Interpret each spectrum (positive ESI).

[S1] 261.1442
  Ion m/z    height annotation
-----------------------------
   56.049        79  C3H6N+
   65.038        60   C5H5+
   68.049       208  C4H6N+
   70.065       362  C4H8N+
   83.049        47  C5H7O+
   84.044       905 C4H6NO+
   84.081        43 C5H10N+
   86.060       310 C4H8NO+
   86.096       922 C5H12N+
   91.054        42   C7H7+
   98.060        89 C5H8NO+
   98.984        43
  102.055       105 C4H8NO2+
  107.049       167  C7H7O+
  111.055        62 C5H7N2O+
  113.071        49 C5H9N2O+
  114.055       148 C5H8NO2+
  120.081       999 C8H10N+
  132.102       371 C6H14NO2+
  136.076       238 C8H10NO+
  141.048        74
  154.074        43
  157.061       102 C6H9N2O3+
  158.998        65
  163.015        94
  197.128       139 C10H17N2O2+
  215.049        40
  243.134        49 C11H19N2O4+
Call: Ion C11H21N2O5+, likely [M+H]+ of C11H20N2O5; structure open. Estimated probability 0.98. tR 2.2 min.
Possible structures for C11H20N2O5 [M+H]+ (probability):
  Glu-Leu, CC(C)CC(NC(=O)C(N)CCC(=O)O)C(=O)O 0.28
  glutamylisoleucine, CCC(C)C(NC(=O)C(N)CCC(=O)O)C(=O)O 0.06
  not listed 0.66

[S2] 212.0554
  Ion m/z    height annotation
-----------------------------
   53.038        75   C4H5+
   54.034        76  C3H4N+
   55.018       184  C3H3O+
   56.049        70  C3H6N+
   57.033        82  C3H5O+
   68.049       581  C4H6N+
   70.065        87
   82.028        46 C4H4NO+
   82.065       114  C5H8N+
   83.012       243 C4H3O2+
   84.044       211 C4H6NO+
   92.049        83  C6H6N+
   94.028       119 C5H4NO+
   94.065       510  C6H8N+
   96.044       826 C5H6NO+
  110.023       463 C5H4NO2+
  110.060       161 C6H8NO+
  112.039       227 C5H6NO2+
  120.044        41 C7H6NO+
  122.060       682 C7H8NO+
  138.055       213 C7H8NO2+
  140.034       799 C6H6NO3+
  140.071        44 C7H10NO2+
  156.029        70 C6H6NO4+
  166.050       999 C8H8NO3+
  168.065       562 C8H10NO3+
  194.045        76 C9H8NO4+
  212.055       198 C9H10NO5+ precursor
Call: Composition C9H10NO5+; not identified further. Estimated probability 1.00. tR 2.3 min.

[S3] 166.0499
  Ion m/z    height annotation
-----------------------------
   54.034       367  C3H4N+
   55.018       380  C3H3O+
   56.049        33
   57.033        98  C3H5O+
   65.038       343   C5H5+
   67.054       140   C5H7+
   68.049        52  C4H6N+
   79.054        59   C6H7+
   80.049        81  C5H6N+
   81.044        55
   82.028        73 C4H4NO+
   82.065        57  C5H8N+
   83.012        44 C4H3O2+
   92.049       763  C6H6N+
   93.057        71
   94.065       999  C6H8N+
   95.049       175  C6H7O+
   96.044        69 C5H6NO+
   98.023        94 C4H4NO2+
  103.054        34
  110.060       102 C6H8NO+
  120.044        79 C7H6NO+
  120.081       190
  122.060        58 C7H8NO+
  124.039       111 C6H6NO2+
  138.055       287 C7H8NO2+
  142.978        28
  166.050        78 C8H8NO3+ precursor
Call: Composition C8H8NO3+; not identified further. Estimated probability 0.99. tR 2.3 min.

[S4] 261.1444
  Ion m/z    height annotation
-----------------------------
   56.049        21  C3H6N+
   69.070        88
   84.044       480 C4H6NO+
   86.096       999 C5H12N+
  120.081        47
  130.050       103 C5H8NO3+
  132.102       167 C6H14NO2+
  170.118        29 C9H16NO2+
  198.112        51 C10H16NO3+
Call: Putatively gamma-Glutamylleucine (C11H20N2O5, [M+H]+): CC(C)CC(NC(=O)CCC(N)C(=O)O)C(=O)O No standard was run, so an isomer is possible. tR 2.5 min.

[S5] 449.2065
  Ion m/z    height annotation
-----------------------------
   84.044        35
   84.080       570 C5H10N+
   86.060        33
  102.054        42 C4H8NO2+
  104.052        98 C4H10NS+
  122.060       115 C7H8NO+
  126.091       999 C7H12NO+
  129.102       115 C6H13N2O+
  130.086        30
  131.016        48 C5H7O2S+
  133.031        96 C5H9O2S+
  150.058       124 C5H12NO2S+
  168.065       192 C8H10NO3+
  170.063        66 C8H12NOS+
  189.123       231 C8H17N2O3+
  215.085        36
  216.069       230 C9H14NO3S+
  222.123        29
  240.134        71 C11H18N3O3+
  258.145       138 C11H20N3O4+
  282.145       162 C13H20N3O4+
  300.117        33
  300.156       628 C13H22N3O5+
  301.140        48 C13H21N2O6+
  337.186        42 C16H25N4O4+
  413.185        27
  431.195       121 C18H31N4O6S+
  449.206       104 C18H33N4O7S+ precursor
Call: Ion C18H33N4O7S+, likely [M+H]+ of C18H32N4O7S; structure open. Estimated probability 0.99. tR 2.5 min.
Possible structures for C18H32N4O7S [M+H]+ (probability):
  CSCCC(NC(=O)CCC(N)C(=O)NC(CCCCNC(C)=O)C(=O)O)C(=O)O (in silico) 0.13
  not listed 0.87

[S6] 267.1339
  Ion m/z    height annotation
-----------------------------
   56.050       226  C3H6N+
   57.034        27
   58.065        57  C3H8N+
   74.060       999 C3H8NO+
   84.045        24
  120.081       523 C8H10N+
  123.080        36
  124.088        30
  166.087       177
Call: [M+H]+ of C13H18N2O4: H-Thr-Phe-OH, CC(O)C(N)C(=O)NC(Cc1ccccc1)C(=O)O, or an isomer much like it. Estimated probability 0.93. tR 2.5 min.
Possible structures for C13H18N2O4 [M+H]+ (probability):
  H-Thr-Phe-OH, CC(O)C(N)C(=O)NC(Cc1ccccc1)C(=O)O 0.93
  not listed 0.07

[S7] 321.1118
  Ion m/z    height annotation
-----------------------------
   61.011        61  C2H5S+
   84.044       295 C4H6NO+
   86.060        23
  102.055        27
  104.053       237 C4H10NS+
  122.060        88 C7H8NO+
  130.050       999 C5H8NO3+
  131.016        25
  133.032       166 C5H9O2S+
  150.058       192 C5H12NO2S+
  168.066       135 C8H10NO3+
  170.064        24
  172.061        24
  216.069        86 C9H14NO3S+
Call: Ion C12H21N2O6S+, likely [M+H]+ of C12H20N2O6S; structure open. Estimated probability 1.00. tR 2.7 min.
Possible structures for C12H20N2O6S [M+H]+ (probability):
  CSCCC(NC(=O)CCC(NC(C)=O)C(=O)O)C(=O)O (in silico) 0.22
  not listed 0.78

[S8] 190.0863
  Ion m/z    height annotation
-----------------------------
   55.018        23
   73.028       107
   91.054        26   C7H7+
  117.070        90   C9H9+
  118.065       446  C8H8N+
  130.065       999  C9H8N+
  131.073        34
  132.081        55 C9H10N+
  143.073        55
  144.081       767 C10H10N+
  160.075        34 C10H10NO+
  172.076        55 C11H10NO+
  190.086        32 C11H12NO2+ precursor
Call: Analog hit: Indolelactic acid | O=C(O)C(O)Cc1c[nH]c2ccccc12 | [M+H]+ | delta -15.9949 | -O. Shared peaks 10, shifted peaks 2. Likely C11H11NO2, observed as [M+H]+. The formula is firmer than the structure. tR 2.7 min.

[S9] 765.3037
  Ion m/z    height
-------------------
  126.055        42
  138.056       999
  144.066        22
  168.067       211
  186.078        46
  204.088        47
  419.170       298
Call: Unassigned. tR 2.8 min.

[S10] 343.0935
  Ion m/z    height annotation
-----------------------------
   70.065        56  C4H8N+
   84.080        34
   86.096        46 C5H12N+
  152.031        53 C5H7NNaO3+
  172.040        79 C5H11NNaO2S+
  194.042       195 C7H9NNaO4+
  194.060        33
  212.030        37
  212.053       999 C7H11NNaO5+
  238.053        24
  343.093       237 C12H20N2NaO6S+ precursor
Call: Ion C12H20N2NaO6S+, likely [M+Na]+ of C12H20N2O6S; structure open. Estimated probability 0.99. tR 2.8 min.
Possible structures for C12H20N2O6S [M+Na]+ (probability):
  CSCCC(NC(=O)CCC(NC(C)=O)C(=O)O)C(=O)O (in silico) 0.20
  CSCCC(NC(=O)C(CCC(=O)O)NC(C)=O)C(=O)O (in silico) 0.03
  not listed 0.77

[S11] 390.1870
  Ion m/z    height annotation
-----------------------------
   84.045       845 C4H6NO+
   86.060       103 C4H8NO+
   86.097       999 C5H12N+
  102.055        78 C4H8NO2+
  114.055        33
  129.066        34
  130.050       324 C5H8NO3+
  132.102       494 C6H14NO2+
  142.050        44 C6H8NO3+
  148.061        68 C5H10NO4+
  152.107        88 C9H14NO+
  167.082        35
  170.118        35
  195.076        57 C9H11N2O3+
  197.128        39
  198.112       241 C10H16NO3+
  213.088        31
  223.072        90
  241.082       224 C10H13N2O5+
  242.067        20
  244.118        23
  259.092        54 C10H15N2O6+
  261.145        51 C11H21N2O5+
  308.161        46 C15H22N3O4+
  326.171       140 C15H24N3O5+
  372.176        68 C16H26N3O7+
Call: Ion C16H28N3O8+, likely [M+H]+ of C16H27N3O8; structure open. Class: Carboxylic acids and derivatives. Estimated probability 1.00. tR 2.8 min.

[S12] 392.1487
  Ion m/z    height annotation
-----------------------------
   69.070        31
   70.065        60  C4H8N+
   76.049        23
   84.044       107 C4H6NO+
   84.081        36
   86.060        64 C4H8NO+
   86.096       363 C5H12N+
  102.055        60 C4H8NO2+
  104.053       348 C4H10NS+
  114.055        75 C5H8NO2+
  122.060        56 C7H8NO+
  130.050       103 C5H8NO3+
  133.032       507 C5H9O2S+
  149.023        83 C8H5O3+
  150.027        35
  150.058       999 C5H12NO2S+
  168.066       155 C8H10NO3+
  170.064        27
  216.027        28
  216.069       143 C9H14NO3S+
  262.075        67
  279.102       345
Call: Ion C15H26N3O7S+, likely [M+H]+ of C15H25N3O7S; structure open. Estimated probability 0.95. tR 2.9 min.
Possible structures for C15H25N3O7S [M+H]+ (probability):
  CSCCC(NC(=O)CCC(NC(=O)C(C)NC(C)=O)C(=O)O)C(=O)O (in silico) 0.16
  not listed 0.84

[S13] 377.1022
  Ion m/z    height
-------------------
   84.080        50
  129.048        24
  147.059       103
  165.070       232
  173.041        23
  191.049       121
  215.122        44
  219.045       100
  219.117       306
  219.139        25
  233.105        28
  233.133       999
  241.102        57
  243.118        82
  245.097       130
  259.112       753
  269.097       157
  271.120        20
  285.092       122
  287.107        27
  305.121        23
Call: No confident match or formula. tR 2.9 min.

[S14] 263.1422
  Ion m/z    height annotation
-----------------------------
   56.049       999  C3H6N+
   61.010       321  C2H5S+
   70.065        79  C4H8N+
   74.060        44 C3H8NO+
   84.044        83 C4H6NO+
   86.096        77 C5H12N+
  104.053       431 C4H10NS+
  116.070       152 C5H10NO2+
  120.081       190 C8H10N+
  132.102        29
  134.044        28
  215.139        22
Call: Ion C11H23N2O3S+, likely [M+H]+ of C11H22N2O3S; structure open. Estimated probability 0.97. tR 3.1 min.
Possible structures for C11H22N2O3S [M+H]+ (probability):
  methionylisoleucine, CCC(C)C(NC(=O)C(N)CCSC)C(=O)O 0.30
  Met-Leu, CSCCC(N)C(=O)NC(CC(C)C)C(=O)O 0.17
  not listed 0.53

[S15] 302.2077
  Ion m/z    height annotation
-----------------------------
   70.065       103  C4H8N+
   72.081       999 C4H10N+
   86.096       225 C5H12N+
  132.102       126 C6H14NO2+
  143.118       227 C7H15N2O+
  157.133        49 C8H17N2O+
  171.113        59 C8H15N2O2+
  203.139        73 C9H19N2O3+
Call: Ion C14H28N3O4+, likely [M+H]+ of C14H27N3O4; structure open. Estimated probability 0.96. tR 3.2 min.
Possible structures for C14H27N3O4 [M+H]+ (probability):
  Ala-Val-Ile, CCC(C)C(NC(=O)C(NC(=O)C(C)N)C(C)C)C(=O)O 0.17
  Ala-Val-Leu, CC(C)CC(NC(=O)C(NC(=O)C(C)N)C(C)C)C(=O)O 0.12
  not listed 0.71

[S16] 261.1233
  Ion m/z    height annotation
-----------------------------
   65.038        51   C5H5+
   68.049       180  C4H6N+
   70.065       340  C4H8N+
   83.049        35
   84.044        51 C4H6NO+
   86.060       288 C4H8NO+
   86.096       158 C5H12N+
   87.099        34
   91.054        31
   98.060        92 C5H8NO+
   98.983        29
  103.054        29
  107.049       128  C7H7O+
  114.055       144 C5H8NO2+
  119.050        27
  120.081       999 C8H10N+
  136.076       258 C8H10NO+
  149.023        87 C8H5O3+
  155.082        41 C7H11N2O2+
  170.068        40
  261.125       103 C14H17N2O3+ precursor
Call: Ion C14H17N2O3+, likely [M+H]+ of C14H16N2O3; structure open. Class: Carboxylic acids and derivatives. Estimated probability 0.93. tR 3.2 min.
Possible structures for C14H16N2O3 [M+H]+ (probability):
  cyclo(Phe-4-Hyp), O=C1C(Cc2ccccc2)N=C(O)C2CC(O)CN12 0.30
  cyclo(tyrosyl-prolyl), O=C1NC(Cc2ccc(O)cc2)C(=O)N2CCCC12 0.27
  cyclo(-L-Phe-D-6-Hyp), O=C1C(Cc2ccccc2)N=C(O)C2(O)CCCN12 0.09
  O=C1NC(Cc2ccccc2)C(=O)N2CCC(O)C12 0.03
  not listed 0.31

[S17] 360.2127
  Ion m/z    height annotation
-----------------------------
   70.065       393  C4H8N+
   72.081       999 C4H10N+
   75.105        54
   84.044       134 C4H6NO+
   86.059        57 C4H8NO+
   86.096       872 C5H12N+
  102.056        58
  130.050       109 C5H8NO3+
  132.102       652 C6H14NO2+
  198.113       145 C10H16NO3+
  244.119       110
  261.145       425 C11H21N2O5+
Call: Ion C16H30N3O6+, likely [M+H]+ of C16H29N3O6; structure open. Class: Carboxylic acids and derivatives. Estimated probability 0.99. tR 3.2 min.

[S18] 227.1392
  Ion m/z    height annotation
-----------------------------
   56.049        26
   68.049       363  C4H6N+
   69.069        47   C5H9+
   70.065       114  C4H8N+
   72.044        51 C3H6NO+
   80.049        32  C5H6N+
   84.044        30
   84.080        34
   86.060       542 C4H8NO+
   86.096       999 C5H12N+
   93.070        38   C7H9+
  100.112        41
  113.071        32
  114.055       163 C5H8NO2+
  114.091        58 C6H12NO+
  136.113        60 C9H14N+
  153.138        58 C9H17N2+
  181.134        37 C10H17N2O+
  213.976        28
  227.139       112 C11H19N2O3+ precursor
Call: C11H18N2O3, [M+H]+: cyclo(L-Leu-L-4-Hyp) or an isomer (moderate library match). CC(C)CC1NC(=O)C2CC(O)CN2C1=O. tR 3.3 min.

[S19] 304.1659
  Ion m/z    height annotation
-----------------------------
   72.081       999 C4H10N+
  127.087        35 C6H11N2O+
  132.081        25 C9H10N+
  144.081        30 C10H10N+
  146.060       172 C9H8NO+
  159.092        42 C10H11N2+
  188.071       757 C11H10NO2+
  205.097       141 C11H13N2O2+
Call: Level 3: C16H21N3O3 | [M+H]+ | Val-trp or isomer | CC(C)C(N)C(=O)NC(Cc1c[nH]c2ccccc12)C(=O)O. tR 3.4 min.

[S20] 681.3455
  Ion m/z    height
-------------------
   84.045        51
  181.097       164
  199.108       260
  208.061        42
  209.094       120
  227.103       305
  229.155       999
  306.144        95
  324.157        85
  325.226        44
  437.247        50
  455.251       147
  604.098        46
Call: Unknown. tR 3.5 min.

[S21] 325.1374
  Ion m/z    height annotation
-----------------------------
   70.065        27
  152.032        42 C5H7NNaO3+
  154.084        45 C6H13NNaO2+
  194.042       146 C7H9NNaO4+
  212.053       999 C7H11NNaO5+
  325.138       234 C13H22N2NaO6+ precursor
Call: Ion C13H22N2NaO6+, likely [M+Na]+ of C13H22N2O6; structure open. Class: Carboxylic acids and derivatives. Estimated probability 0.99. tR 3.5 min.

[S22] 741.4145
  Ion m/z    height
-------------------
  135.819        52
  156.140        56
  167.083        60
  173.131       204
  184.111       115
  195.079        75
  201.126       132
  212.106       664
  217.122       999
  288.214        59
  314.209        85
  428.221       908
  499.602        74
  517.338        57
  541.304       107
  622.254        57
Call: No annotation. tR 3.5 min.

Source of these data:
Species: Amycolatopsis japonicum
Mass spectrometer: Orbitrap ID-X
Preparation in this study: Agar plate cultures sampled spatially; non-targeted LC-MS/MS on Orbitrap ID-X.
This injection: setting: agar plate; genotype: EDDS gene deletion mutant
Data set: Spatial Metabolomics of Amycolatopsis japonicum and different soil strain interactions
